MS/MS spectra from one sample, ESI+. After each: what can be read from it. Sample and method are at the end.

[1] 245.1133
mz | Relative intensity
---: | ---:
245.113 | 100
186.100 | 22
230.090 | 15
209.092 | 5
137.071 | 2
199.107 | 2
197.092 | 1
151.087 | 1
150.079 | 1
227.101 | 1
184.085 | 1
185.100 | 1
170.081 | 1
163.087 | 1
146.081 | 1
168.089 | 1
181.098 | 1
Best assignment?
The ion is C10H17N2O5+. Likely class: Carboxylic acids and derivatives. Elutes at 39 s.
Peak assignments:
137.071 C7H9N2O+
151.087 C8H11N2O+
170.081 C8H12NO3+
197.092 C9H13N2O3+
199.107 C9H15N2O3+
209.092 C10H13N2O3+
230.090 C9H14N2O5+•
245.113 C10H17N2O5+ (precursor)

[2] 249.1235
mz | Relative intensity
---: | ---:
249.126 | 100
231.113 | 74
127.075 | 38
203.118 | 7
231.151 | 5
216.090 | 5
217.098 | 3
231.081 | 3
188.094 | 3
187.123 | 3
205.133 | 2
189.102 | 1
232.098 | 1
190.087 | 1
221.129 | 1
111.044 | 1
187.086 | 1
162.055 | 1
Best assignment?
Not annotated. Elutes at 41 s.

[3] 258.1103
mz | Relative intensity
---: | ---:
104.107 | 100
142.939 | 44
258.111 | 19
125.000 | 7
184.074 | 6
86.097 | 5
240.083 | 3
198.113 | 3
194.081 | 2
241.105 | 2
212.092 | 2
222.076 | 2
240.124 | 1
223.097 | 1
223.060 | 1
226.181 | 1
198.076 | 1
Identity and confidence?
The ion is C8H21NO6P+. Elutes at 45 s.
Peak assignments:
86.097 C5H12N+
104.107 C5H14NO+
125.000 C2H6O4P+
184.074 C5H15NO4P+
258.111 C8H21NO6P+ (precursor)

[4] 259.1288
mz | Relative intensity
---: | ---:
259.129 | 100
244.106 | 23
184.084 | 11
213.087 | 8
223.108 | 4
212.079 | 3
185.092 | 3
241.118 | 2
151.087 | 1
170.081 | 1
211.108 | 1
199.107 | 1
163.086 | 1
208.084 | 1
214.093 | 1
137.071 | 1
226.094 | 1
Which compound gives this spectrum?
C11H19N2O5+; most likely C11H18N2O5 as [M+H]+. No structure assigned. Elutes at 54 s.
Candidates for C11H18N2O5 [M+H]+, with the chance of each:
aplysiapalythine C, CN=C1CC(O)(CO)CC(NCC(=O)O)=C1OC, p=0.29
COC1=C(NC=C(O)CO)CC(O)(CO)CC1=N (in silico), p=0.06
not listed, p=0.65
Peak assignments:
151.087 C8H11N2O+
163.086 C9H11N2O+
170.081 C8H12NO3+
184.084 C8H12N2O3+•
185.092 C8H13N2O3+
199.107 C9H15N2O3+
211.108 C10H15N2O3+
212.079 C9H12N2O4+•
213.087 C9H13N2O4+
223.108 C11H15N2O3+
241.118 C11H17N2O4+
244.106 C10H16N2O5+•
259.129 C11H19N2O5+ (precursor)

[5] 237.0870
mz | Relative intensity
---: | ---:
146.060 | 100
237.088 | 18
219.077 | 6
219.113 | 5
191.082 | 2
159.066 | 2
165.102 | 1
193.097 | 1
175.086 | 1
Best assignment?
The ion is C11H13N2O4+. Elutes at 59 s.
Candidates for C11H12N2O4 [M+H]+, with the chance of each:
3-(3-hydroxy-2-oxo-2,3-dihydro-1H-indol-3-yl)-alanine, NC(CC1(O)C(=O)Nc2ccccc21)C(=O)O, p=0.34
O=C(O)C(Cc1c[nH]c2ccc(O)cc12)NO, p=0.06
Formylkynurenine, NC(CC(=O)c1ccccc1NC=O)C(=O)O, p=0.04
not listed, p=0.56
Peak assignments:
146.060 C9H8NO+
219.077 C11H11N2O3+
237.088 C11H13N2O4+ (precursor)

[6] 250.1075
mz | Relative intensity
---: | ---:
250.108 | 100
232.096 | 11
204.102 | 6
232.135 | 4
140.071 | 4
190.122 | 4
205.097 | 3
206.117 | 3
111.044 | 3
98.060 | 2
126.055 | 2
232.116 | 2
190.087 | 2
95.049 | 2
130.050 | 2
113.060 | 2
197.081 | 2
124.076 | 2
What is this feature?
The ion is C13H16NO4+. Elutes at 60 s.
Peak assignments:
95.049 C6H7O+
98.060 C5H8NO+
111.044 C6H7O2+
113.060 C6H9O2+
124.076 C7H10NO+
126.055 C6H8NO2+
130.050 C5H8NO3+
140.071 C7H10NO2+
190.087 C11H12NO2+
197.081 C10H13O4+
204.102 C12H14NO2+
206.117 C12H16NO2+
232.096 C13H14NO3+
250.108 C13H16NO4+ (precursor)

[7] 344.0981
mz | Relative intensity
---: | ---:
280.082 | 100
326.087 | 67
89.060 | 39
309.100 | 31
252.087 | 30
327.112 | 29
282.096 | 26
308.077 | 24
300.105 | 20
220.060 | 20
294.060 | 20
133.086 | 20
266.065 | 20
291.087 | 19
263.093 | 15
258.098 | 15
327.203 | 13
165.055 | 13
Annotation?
C14H18NO9+; most likely C14H17NO9 as [M+H]+. No structure assigned. Elutes at 61 s.
Peak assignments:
89.060 C4H9O2+
133.086 C6H13O3+
165.055 C9H9O3+
220.060 C11H10NO4+
252.087 C12H14NO5+
258.098 C11H16NO6+
266.065 C12H12NO6+
280.082 C13H14NO6+
308.077 C14H14NO7+
326.087 C14H16NO8+

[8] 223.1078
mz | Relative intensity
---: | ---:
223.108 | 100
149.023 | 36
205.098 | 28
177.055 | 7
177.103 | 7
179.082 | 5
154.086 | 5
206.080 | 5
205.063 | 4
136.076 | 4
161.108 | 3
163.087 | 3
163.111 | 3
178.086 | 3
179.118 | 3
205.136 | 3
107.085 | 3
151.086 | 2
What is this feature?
The ion is C11H15N2O3+. Elutes at 67 s.
Peak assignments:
107.085 C8H11+
136.076 C8H10NO+
149.023 C8H5O3+
151.086 C8H11N2O+
154.086 C8H12NO2+
161.108 C10H13N2+
163.087 C9H11N2O+
177.055 C10H9O3+
177.103 C10H13N2O+
178.086 C10H12NO2+
179.082 C9H11N2O2+
179.118 C10H15N2O+
205.098 C11H13N2O2+
223.108 C11H15N2O3+ (precursor)

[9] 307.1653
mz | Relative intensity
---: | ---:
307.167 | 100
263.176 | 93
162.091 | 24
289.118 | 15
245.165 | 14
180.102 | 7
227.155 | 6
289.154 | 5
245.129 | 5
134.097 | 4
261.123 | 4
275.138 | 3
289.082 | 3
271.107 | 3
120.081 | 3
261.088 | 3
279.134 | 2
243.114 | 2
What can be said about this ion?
Best ion formula, uncertain: C16H23N2O4+. Another ion of the same compound would help confirm this. Elutes at 68 s.
Peak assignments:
162.091 C10H12NO+
180.102 C10H14NO2+
227.155 C15H19N2+
245.129 C14H17N2O2+
245.165 C15H21N2O+
263.176 C15H23N2O2+
289.154 C16H21N2O3+
307.167 C16H23N2O4+ (precursor)

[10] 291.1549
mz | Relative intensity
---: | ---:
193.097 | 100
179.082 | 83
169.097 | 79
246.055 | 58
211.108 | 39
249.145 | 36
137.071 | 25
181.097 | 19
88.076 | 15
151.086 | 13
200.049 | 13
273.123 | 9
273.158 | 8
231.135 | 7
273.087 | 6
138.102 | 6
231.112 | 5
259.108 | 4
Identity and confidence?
C12H23N2O6+; most likely C12H22N2O6 as [M+H]+. No structure assigned. Elutes at 77 s.
Peak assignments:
88.076 C4H10NO+
137.071 C7H9N2O+
151.086 C8H11N2O+
169.097 C8H13N2O2+
179.082 C9H11N2O2+
181.097 C9H13N2O2+
193.097 C10H13N2O2+
211.108 C10H15N2O3+
231.135 C10H19N2O4+
249.145 C10H21N2O5+

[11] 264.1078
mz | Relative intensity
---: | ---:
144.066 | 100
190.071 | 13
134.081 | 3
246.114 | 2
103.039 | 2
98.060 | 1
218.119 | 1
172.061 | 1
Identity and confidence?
C10H18NO7+; most likely C10H17NO7 as [M+H]+. No structure assigned. Elutes at 80 s.
Candidates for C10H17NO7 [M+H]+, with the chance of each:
CC(O)C(NC(CCCC(=O)O)C(=O)O)C(=O)O, p=0.10
2-acetamido-5-(2,3-dihydroxypropoxy)-5-oxopentanoic acid, CC(=O)NC(CCC(=O)OCC(O)CO)C(=O)O, p=0.08
not listed, p=0.82
Peak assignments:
144.066 C6H10NO3+
190.071 C7H12NO5+

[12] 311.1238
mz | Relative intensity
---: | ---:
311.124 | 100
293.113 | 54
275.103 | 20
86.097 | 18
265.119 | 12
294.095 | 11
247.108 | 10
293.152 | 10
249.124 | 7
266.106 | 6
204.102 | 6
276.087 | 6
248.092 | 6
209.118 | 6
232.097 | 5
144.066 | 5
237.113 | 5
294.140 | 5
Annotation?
C14H19N2O6+; most likely C14H18N2O6 as [M+H]+. No structure assigned. Elutes at 80 s.
Peak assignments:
86.097 C5H12N+
144.066 C6H10NO3+
204.102 C12H14NO2+
209.118 C12H17O3+
232.097 C13H14NO3+
237.113 C13H17O4+
247.108 C13H15N2O3+
248.092 C13H14NO4+
249.124 C13H17N2O3+
265.119 C13H17N2O4+
275.103 C14H15N2O4+
276.087 C14H14NO5+
293.113 C14H17N2O5+
311.124 C14H19N2O6+ (precursor)

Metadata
Source given for the study: Ocean Environmental Samples
MS platform: Q Exactive
Method: Q Exactive LC-MS
Data set: 220420 PlumesBlooms EnvMetabOrbi
